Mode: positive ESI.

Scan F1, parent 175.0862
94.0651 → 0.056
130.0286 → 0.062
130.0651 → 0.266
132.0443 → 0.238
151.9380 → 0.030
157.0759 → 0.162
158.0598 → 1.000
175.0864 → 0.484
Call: Ion formula C10H11N2O+; adduct and structure open. Retention 9.9 min.
Peaks: 175.0864 = C10H11N2O+ precursor; 158.0598 = C10H8NO+ loss of NH3; 157.0759 = C10H9N2+ loss of H2O; 132.0443 = C8H6NO+ loss of C2H5N; 130.0651 = C9H8N+ loss of CH3NO; 94.0651 = C6H8N+ loss of C4H3NO

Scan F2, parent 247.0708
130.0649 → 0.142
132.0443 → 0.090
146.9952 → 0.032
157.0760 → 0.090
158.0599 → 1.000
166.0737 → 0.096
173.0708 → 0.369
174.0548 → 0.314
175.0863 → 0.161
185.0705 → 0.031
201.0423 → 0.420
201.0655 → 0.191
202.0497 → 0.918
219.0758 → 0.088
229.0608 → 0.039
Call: C12H11N2O4+; most likely C12H10N2O4 as [M+H]+. No structure assigned. Retention 10.0 min.
Ranked candidates for C12H10N2O4 [M+H]+: O=C1NC2(C(=O)O)CCC(=O)N2c2ccccc21 (0.15); none of these (0.85)
Peaks: 219.0758 = C11H11N2O3+ loss of CO; 202.0497 = C11H8NO3+ loss of CH3NO; 201.0655 = C11H9N2O2+ loss of CH2O2; 201.0423 = C11H7NO3+•; 175.0863 = C10H11N2O+ loss of C2O3; 174.0548 = C10H8NO2+ loss of C2H3NO2; 173.0708 = C10H9N2O+ loss of C2H2O3; 158.0599 = C10H8NO+ loss of C2H3NO3; 157.0760 = C10H9N2+ loss of C2H2O4; 132.0443 = C8H6NO+; 130.0649 = C9H8N+

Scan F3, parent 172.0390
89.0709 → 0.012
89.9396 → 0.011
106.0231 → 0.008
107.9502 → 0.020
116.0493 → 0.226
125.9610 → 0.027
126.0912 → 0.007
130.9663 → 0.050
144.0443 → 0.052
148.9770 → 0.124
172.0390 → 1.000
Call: Ion formula C10H6NO2+; adduct and structure open. This ion alone may not settle the call. Retention 10.0 min.
Peaks: 172.0390 = C10H6NO2+ precursor; 144.0443 = C9H6NO+ loss of CO; 116.0493 = C8H6N+ loss of C2O2

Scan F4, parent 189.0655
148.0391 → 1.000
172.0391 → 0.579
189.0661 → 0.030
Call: Ion formula C10H9N2O2+; adduct and structure open. Retention 10.0 min.
Peaks: 189.0661 = C10H9N2O2+ precursor; 172.0391 = C10H6NO2+ loss of NH3; 148.0391 = C8H6NO2+ loss of C2H3N

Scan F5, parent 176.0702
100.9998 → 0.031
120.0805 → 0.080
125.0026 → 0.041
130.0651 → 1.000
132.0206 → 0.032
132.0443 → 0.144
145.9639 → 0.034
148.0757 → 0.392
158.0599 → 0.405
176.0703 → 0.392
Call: C10H10NO2+; most likely C10H9NO2 as [M+H]+. No structure assigned. Retention 10.1 min.
Peaks: 176.0703 = C10H10NO2+ precursor; 158.0599 = C10H8NO+ loss of H2O; 148.0757 = C9H10NO+ loss of CO; 132.0443 = C8H6NO+ loss of C2H4O; 130.0651 = C9H8N+ loss of CH2O2; 120.0805 = C8H10N+ loss of C2O2

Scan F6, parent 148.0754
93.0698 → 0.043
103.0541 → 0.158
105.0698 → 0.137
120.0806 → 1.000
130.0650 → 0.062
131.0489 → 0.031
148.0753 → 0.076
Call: Ion formula C9H10NO+; adduct and structure open. Retention 10.2 min.
Peaks: 148.0753 = C9H10NO+ precursor; 130.0650 = C9H8N+ loss of H2O; 120.0806 = C8H10N+ loss of CO; 105.0698 = C8H9+ loss of HNCO; 103.0541 = C8H7+ loss of CH3NO; 93.0698 = C7H9+ loss of C2HNO

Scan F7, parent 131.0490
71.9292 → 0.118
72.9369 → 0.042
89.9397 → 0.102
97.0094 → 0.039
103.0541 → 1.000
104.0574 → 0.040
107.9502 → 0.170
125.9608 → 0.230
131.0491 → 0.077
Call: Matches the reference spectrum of Cinnamic acid. Formula C9H8O2, ion [M+H-H2O]+, structure c1ccccc1C=CC(=O)O. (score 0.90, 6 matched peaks). Retention 10.2 min.
Peaks: 131.0491 = C9H7O+ precursor; 103.0541 = C8H7+ loss of CO

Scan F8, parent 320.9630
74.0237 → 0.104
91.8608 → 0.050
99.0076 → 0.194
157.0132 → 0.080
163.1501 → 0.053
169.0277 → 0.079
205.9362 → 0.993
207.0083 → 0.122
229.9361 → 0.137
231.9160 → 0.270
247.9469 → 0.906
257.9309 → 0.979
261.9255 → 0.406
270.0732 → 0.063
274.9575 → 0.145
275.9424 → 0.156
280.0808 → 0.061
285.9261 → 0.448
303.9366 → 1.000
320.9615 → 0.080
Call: C10H11BrClN2O3+; most likely C10H10BrClN2O3 as [M+H]+. No structure assigned. Retention 10.4 min.
Peaks: 320.9615 = C10H11BrClN2O3+ precursor; 303.9366 = C10H8BrClNO3+ loss of NH3; 285.9261 = C10H6BrClNO2+ loss of H2O + NH3; 275.9424 = C9H8BrClNO2+ loss of CH3NO; 274.9575 = C9H9BrClN2O+ loss of CH2O2; 261.9255 = C8H6BrClNO2+ loss of C2H5NO; 257.9309 = C9H6BrClNO+ loss of CH5NO2; 247.9469 = C8H8BrClNO+ loss of C2H3NO2; 231.9160 = C7H4BrClNO+ loss of C3H7NO2; 229.9361 = C8H6BrClN+ loss of C2H5NO3; 207.0083 = C10H6ClNO2+•; 205.9362 = C6H6BrClN+; 99.0076 = C4H3O3+; 74.0237 = C2H4NO2+

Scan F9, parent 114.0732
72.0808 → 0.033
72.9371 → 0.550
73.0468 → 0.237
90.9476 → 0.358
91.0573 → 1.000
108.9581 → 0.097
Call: Unknown. Retention 10.4 min.

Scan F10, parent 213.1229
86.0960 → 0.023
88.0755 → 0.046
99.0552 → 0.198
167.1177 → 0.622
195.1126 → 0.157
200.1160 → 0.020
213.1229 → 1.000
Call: C10H17N2O3+; most likely C10H16N2O3 as [M+H]+. No structure assigned. Retention 10.5 min.
Peaks: 213.1229 = C10H17N2O3+ precursor; 195.1126 = C10H15N2O2+ loss of H2O; 167.1177 = C9H15N2O+ loss of CH2O2; 99.0552 = C4H7N2O+; 88.0755 = C4H10NO+

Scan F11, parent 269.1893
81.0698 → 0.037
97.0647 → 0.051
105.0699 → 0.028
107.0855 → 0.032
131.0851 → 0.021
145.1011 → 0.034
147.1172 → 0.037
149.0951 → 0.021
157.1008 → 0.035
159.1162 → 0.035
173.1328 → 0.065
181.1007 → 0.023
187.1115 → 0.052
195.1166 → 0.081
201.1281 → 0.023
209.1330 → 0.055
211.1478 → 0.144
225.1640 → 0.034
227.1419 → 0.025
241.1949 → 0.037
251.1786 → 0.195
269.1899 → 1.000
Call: Ion formula C19H25O+; adduct and structure open. Retention 10.6 min.
Peaks: 269.1899 = C19H25O+ precursor; 251.1786 = C19H23+ loss of H2O; 241.1949 = C18H25+ loss of CO; 227.1419 = C16H19O+ loss of C3H6; 225.1640 = C17H21+ loss of C2H4O; 211.1478 = C16H19+ loss of C3H6O; 209.1330 = C16H17+ loss of C3H8O; 195.1166 = C15H15+ loss of C4H10O; 187.1115 = C13H15O+ loss of C6H10; 181.1007 = C14H13+ loss of C5H12O; 173.1328 = C13H17+ loss of C6H8O; 159.1162 = C12H15+; 157.1008 = C12H13+; 149.0951 = C10H13O+; 147.1172 = C11H15+; 145.1011 = C11H13+; 131.0851 = C10H11+; 107.0855 = C8H11+; 105.0699 = C8H9+; 97.0647 = C6H9O+; 81.0698 = C6H9+

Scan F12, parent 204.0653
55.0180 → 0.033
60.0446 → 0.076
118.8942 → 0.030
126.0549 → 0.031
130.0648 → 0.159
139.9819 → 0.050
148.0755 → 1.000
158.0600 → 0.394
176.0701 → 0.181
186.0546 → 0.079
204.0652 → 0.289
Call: C11H10NO3+; most likely C11H9NO3 as [M+H]+. No structure assigned. Retention 10.7 min.
Ranked candidates for C11H9NO3 [M+H]+: Indole-3-pyrubate, O=C(O)C(=O)Cc1c[nH]c2ccccc12 (0.18); none of these (0.82)
Peaks: 204.0652 = C11H10NO3+ precursor; 186.0546 = C11H8NO2+ loss of H2O; 176.0701 = C10H10NO2+ loss of CO; 158.0600 = C10H8NO+ loss of CH2O2; 148.0755 = C9H10NO+ loss of C2O2; 130.0648 = C9H8N+ loss of C2H2O3

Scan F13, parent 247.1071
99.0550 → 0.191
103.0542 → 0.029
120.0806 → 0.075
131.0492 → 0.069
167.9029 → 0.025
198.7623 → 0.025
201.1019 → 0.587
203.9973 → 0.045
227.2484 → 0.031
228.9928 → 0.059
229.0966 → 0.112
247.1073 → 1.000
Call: C13H15N2O3+; most likely C13H14N2O3 as [M+H]+. No structure assigned. Likely class: Carboxylic acids and derivatives. Retention 10.9 min.
Peaks: 247.1073 = C13H15N2O3+ precursor; 229.0966 = C13H13N2O2+ loss of H2O; 201.1019 = C12H13N2O+ loss of CH2O2; 131.0492 = C9H7O+; 120.0806 = C8H10N+; 103.0542 = C8H7+; 99.0550 = C4H7N2O+

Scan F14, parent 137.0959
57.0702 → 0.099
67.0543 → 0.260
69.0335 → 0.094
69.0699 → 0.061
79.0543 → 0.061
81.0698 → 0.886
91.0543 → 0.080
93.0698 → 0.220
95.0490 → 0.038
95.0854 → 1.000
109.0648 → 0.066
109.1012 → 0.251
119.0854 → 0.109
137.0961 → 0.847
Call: Ion formula C9H13O+; adduct and structure open. Retention 11.0 min.
Ranked candidates for C9H12O [M+H]+: 4-Ethyl-2-methylphenol, CCc1ccc(O)c(C)c1 (0.05); 2-Ethyl-6-methylphenol, CCc1cccc(C)c1O (0.04); Cc1ccc(C(C)O)cc1 (0.04); 2-Ethyl-4-methylphenol, CCc1cc(C)ccc1O (0.03); none of these (0.84)
Peaks: 137.0961 = C9H13O+ precursor; 119.0854 = C9H11+ loss of H2O; 109.1012 = C8H13+ loss of CO; 109.0648 = C7H9O+ loss of C2H4; 95.0854 = C7H11+ loss of C2H2O; 93.0698 = C7H9+ loss of C2H4O; 91.0543 = C7H7+ loss of C2H6O; 81.0698 = C6H9+ loss of C3H4O; 79.0543 = C6H7+ loss of C3H6O; 69.0699 = C5H9+ loss of C4H4O; 69.0335 = C4H5O+ loss of C5H8; 67.0543 = C5H7+ loss of C4H6O; 57.0702 = C4H9+ loss of C5H4O

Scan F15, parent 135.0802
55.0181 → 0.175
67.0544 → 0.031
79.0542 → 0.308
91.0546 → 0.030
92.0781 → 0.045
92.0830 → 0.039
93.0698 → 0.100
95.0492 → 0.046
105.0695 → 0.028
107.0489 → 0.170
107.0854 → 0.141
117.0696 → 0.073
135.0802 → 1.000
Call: Ion formula C9H11O+; adduct and structure open. Retention 11.1 min.
Peaks: 135.0802 = C9H11O+ precursor; 117.0696 = C9H9+ loss of H2O; 107.0854 = C8H11+ loss of CO; 107.0489 = C7H7O+ loss of C2H4; 105.0695 = C8H9+ loss of CH2O; 95.0492 = C6H7O+ loss of C3H4; 93.0698 = C7H9+ loss of C2H2O; 91.0546 = C7H7+ loss of C2H4O; 79.0542 = C6H7+ loss of C3H4O; 67.0544 = C5H7+ loss of C4H4O; 55.0181 = C3H3O+ loss of C6H8

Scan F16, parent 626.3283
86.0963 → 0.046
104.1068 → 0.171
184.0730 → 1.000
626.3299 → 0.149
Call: Ion formula C28H53NO12P+; adduct and structure open. Retention 11.2 min.
Peaks: 626.3299 = C28H53NO12P+ precursor; 184.0730 = C5H15NO4P+; 104.1068 = C5H14NO+; 86.0963 = C5H12N+

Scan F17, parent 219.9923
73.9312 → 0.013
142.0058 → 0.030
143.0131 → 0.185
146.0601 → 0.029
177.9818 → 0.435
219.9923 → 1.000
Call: C8H8Cl2NO2+; most likely C8H7Cl2NO2 as [M+H]+. No structure assigned. Retention 11.2 min.
Ranked candidates for C8H7Cl2NO2 [M+H]+: N-(3,5-dichloro-4-hydroxyphenyl)acetamide, CC(=O)Nc1cc(Cl)c(O)c(Cl)c1 (0.46); N-(2,5-dichloro-4-hydroxyphenyl)acetamide, CC(=O)Nc1cc(Cl)c(O)cc1Cl (0.03); none of these (0.51)
Peaks: 219.9923 = C8H8Cl2NO2+ precursor; 177.9818 = C6H6Cl2NO+ loss of C2H2O; 143.0131 = C6H6ClNO+•; 142.0058 = C6H5ClNO+ loss of C2H3ClO

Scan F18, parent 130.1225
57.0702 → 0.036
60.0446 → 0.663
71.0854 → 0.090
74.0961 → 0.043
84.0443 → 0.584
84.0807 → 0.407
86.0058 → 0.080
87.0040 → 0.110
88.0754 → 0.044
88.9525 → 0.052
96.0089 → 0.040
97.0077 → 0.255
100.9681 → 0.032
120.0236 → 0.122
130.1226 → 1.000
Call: C7H16NO+; most likely C7H15NO as [M+H]+. No structure assigned. Retention 11.2 min.
Ranked candidates for C7H15NO [M+H]+: N-(2-methylbutyl)acetamide, CCC(C)CNC(C)=O (0.11); N-pentylacetamide, CCCCCNC(C)=O (0.09); N-(3-Methylbutyl)acetamide, CC(=O)NCCC(C)C (0.07); none of these (0.73)
Peaks: 130.1226 = C7H16NO+ precursor; 88.0754 = C4H10NO+ loss of C3H6; 84.0807 = C5H10N+ loss of C2H6O; 74.0961 = C4H12N+ loss of C3H4O; 71.0854 = C5H11+ loss of C2H5NO; 60.0446 = C2H6NO+ loss of C5H10; 57.0702 = C4H9+ loss of C3H7NO

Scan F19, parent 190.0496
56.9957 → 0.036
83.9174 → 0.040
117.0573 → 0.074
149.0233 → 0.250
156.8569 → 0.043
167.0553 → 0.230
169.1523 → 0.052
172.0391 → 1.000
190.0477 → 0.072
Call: C10H8NO3+; most likely C10H7NO3 as [M+H]+. No structure assigned. Retention 11.2 min.
Peaks: 190.0477 = C10H8NO3+ precursor; 172.0391 = C10H6NO2+ loss of H2O; 149.0233 = C8H5O3+ loss of C2H3N

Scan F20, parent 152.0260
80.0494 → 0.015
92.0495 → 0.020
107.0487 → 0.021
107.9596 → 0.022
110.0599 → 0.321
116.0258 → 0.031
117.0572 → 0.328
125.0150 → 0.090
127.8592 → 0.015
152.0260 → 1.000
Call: Ion formula C8H7ClN+; adduct and structure open. Retention 11.3 min.
Ranked candidates for C8H6ClN [M+H]+: 6-chloro-1H-indole, Clc1ccc2cc[nH]c2c1 (0.06); 5-chloro-1H-indole, Clc1ccc2[nH]ccc2c1 (0.05); none of these (0.89)
Peaks: 152.0260 = C8H7ClN+ precursor; 125.0150 = C7H6Cl+ loss of HCN; 117.0572 = C8H7N+•; 92.0495 = C6H6N+ loss of C2HCl; 80.0494 = C5H6N+ loss of C3HCl

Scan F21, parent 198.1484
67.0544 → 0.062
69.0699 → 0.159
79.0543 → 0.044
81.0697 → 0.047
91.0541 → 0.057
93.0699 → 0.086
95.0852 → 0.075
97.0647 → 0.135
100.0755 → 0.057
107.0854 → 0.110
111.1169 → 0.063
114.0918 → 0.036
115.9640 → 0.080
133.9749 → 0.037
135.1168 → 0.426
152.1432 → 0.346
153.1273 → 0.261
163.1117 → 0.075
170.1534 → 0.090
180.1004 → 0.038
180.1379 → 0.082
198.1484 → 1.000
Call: Ion formula C11H20NO2+; adduct and structure open. Retention 11.5 min.
Peaks: 198.1484 = C11H20NO2+ precursor; 180.1379 = C11H18NO+ loss of H2O; 170.1534 = C10H20NO+ loss of CO; 163.1117 = C11H15O+ loss of H2O + NH3; 153.1273 = C10H17O+ loss of CH3NO; 152.1432 = C10H18N+ loss of CH2O2; 135.1168 = C10H15+ loss of CH5NO2; 114.0918 = C6H12NO+ loss of C5H8O; 111.1169 = C8H15+ loss of C3H5NO2; 107.0854 = C8H11+ loss of C3H9NO2; 100.0755 = C5H10NO+ loss of C6H10O; 97.0647 = C6H9O+; 95.0852 = C7H11+; 93.0699 = C7H9+; 91.0541 = C7H7+; 81.0697 = C6H9+; 79.0543 = C6H7+; 69.0699 = C5H9+; 67.0544 = C5H7+

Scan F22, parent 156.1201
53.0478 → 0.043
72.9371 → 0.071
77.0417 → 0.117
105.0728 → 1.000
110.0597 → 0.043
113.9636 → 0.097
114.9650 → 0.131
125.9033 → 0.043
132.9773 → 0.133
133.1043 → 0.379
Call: Unknown. Retention 11.7 min.

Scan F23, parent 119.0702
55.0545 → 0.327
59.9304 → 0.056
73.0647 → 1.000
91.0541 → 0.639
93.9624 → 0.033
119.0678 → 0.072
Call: C5H11O3+; most likely C5H10O3 as [M+H]+. No structure assigned. Retention 11.9 min.
Ranked candidates for C5H10O3 [M+H]+: 2-Hydroxy-3-methylbutyric acid, CC(C)C(O)C(=O)O (0.36); CCCC(O)C(=O)O (0.15); 2-hydroxy-2-methylbutyric acid, CCC(C)(O)C(=O)O (0.08); 3-hydroxy-2,2-dimethylpropanoic acid, CC(C)(CO)C(=O)O (0.04); none of these (0.37)
Peaks: 73.0647 = C4H9O+ loss of CH2O2; 55.0545 = C4H7+ loss of CH2O2 + H2O

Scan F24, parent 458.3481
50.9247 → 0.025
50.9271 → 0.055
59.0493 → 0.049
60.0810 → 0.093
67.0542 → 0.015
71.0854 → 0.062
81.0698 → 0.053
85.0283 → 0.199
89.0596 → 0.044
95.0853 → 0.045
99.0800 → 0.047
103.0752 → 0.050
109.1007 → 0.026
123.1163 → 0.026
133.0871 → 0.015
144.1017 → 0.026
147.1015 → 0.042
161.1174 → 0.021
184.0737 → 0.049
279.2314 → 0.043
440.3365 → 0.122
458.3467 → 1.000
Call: acylcarnitine; CAR 18:1;O2; C25H47NO6; [M+H]+. Retention 12.0 min.
Peaks: 458.3467 = C25H48NO6+ precursor; 440.3365 = C25H46NO5+ loss of H2O; 279.2314 = C18H31O2+; 184.0737 = C9H12O4+•; 161.1174 = C8H17O3+; 147.1015 = C7H15O3+; 144.1017 = C7H14NO2+; 123.1163 = C9H15+; 109.1007 = C8H13+; 103.0752 = C5H11O2+; 99.0800 = C6H11O+; 95.0853 = C7H11+; 85.0283 = C4H5O2+; 81.0698 = C6H9+; 71.0854 = C5H11+; 67.0542 = C5H7+; 60.0810 = C3H10N+; 59.0493 = C3H7O+

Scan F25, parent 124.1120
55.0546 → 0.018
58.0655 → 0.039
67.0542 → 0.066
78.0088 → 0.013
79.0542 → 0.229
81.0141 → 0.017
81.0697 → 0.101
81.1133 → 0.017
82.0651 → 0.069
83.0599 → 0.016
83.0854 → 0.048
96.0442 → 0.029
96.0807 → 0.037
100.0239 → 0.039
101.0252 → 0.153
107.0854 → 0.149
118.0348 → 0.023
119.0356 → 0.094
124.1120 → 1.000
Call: Ion formula C8H14N+; adduct and structure open. Retention 12.1 min.
Peaks: 124.1120 = C8H14N+ precursor; 107.0854 = C8H11+ loss of NH3; 96.0807 = C6H10N+ loss of C2H4; 83.0854 = C6H11+ loss of C2H3N; 82.0651 = C5H8N+ loss of C3H6; 81.0697 = C6H9+ loss of C2H5N; 79.0542 = C6H7+ loss of C2H7N; 67.0542 = C5H7+ loss of C3H7N; 58.0655 = C3H8N+ loss of C5H6; 55.0546 = C4H7+ loss of C4H7N

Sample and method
Organism: Homo sapiens
Sample metadata: material: serum; method: LC-MS/MS positive, data-dependent MS2 setting IE2
Data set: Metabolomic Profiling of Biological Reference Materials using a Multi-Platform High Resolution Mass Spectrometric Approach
Keywords: Metabolomics, Biofluid
